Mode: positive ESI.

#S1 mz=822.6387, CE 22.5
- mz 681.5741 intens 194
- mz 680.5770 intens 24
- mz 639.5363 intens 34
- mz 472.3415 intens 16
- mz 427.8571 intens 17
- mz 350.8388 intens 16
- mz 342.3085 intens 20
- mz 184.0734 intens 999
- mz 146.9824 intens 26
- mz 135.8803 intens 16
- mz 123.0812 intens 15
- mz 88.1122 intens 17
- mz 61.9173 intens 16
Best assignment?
[M+H]+ of PC O-40:5, C48H88NO7P. RT 562 s.
Peak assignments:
184.0734 C5H15NO4P+

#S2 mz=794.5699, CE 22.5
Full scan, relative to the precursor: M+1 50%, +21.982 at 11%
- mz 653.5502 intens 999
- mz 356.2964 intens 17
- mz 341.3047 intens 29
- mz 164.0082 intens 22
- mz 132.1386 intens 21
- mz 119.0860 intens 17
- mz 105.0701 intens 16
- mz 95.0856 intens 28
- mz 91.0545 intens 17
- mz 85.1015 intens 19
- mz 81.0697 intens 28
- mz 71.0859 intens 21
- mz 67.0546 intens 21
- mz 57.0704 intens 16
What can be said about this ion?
phosphatidylethanolamine; PE 40:5; C45H80NO8P; [M+H]+. RT 564 s.
Peak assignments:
653.5502 C43H73O4+

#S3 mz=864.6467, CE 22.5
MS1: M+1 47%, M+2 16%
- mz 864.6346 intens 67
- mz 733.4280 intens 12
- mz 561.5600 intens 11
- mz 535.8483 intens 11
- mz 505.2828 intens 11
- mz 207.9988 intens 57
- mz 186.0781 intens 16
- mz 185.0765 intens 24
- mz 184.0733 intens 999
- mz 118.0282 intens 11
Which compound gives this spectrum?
phosphatidylcholine; PC 42:5; C50H90NO8P; [M+H]+. RT 565 s.
Peak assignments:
184.0733 C5H15NO4P+

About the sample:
Source: Homo sapiens
Instrument: Thermo Q Exactive Orbitrap
Run details: strain: HepG2; method: Reversed phase; Acquity CSH C18 (100 x 2.1mm, 1.7um); time: 24 h; material: HepG2 cells; treatment: desaturase inhibitor
Title: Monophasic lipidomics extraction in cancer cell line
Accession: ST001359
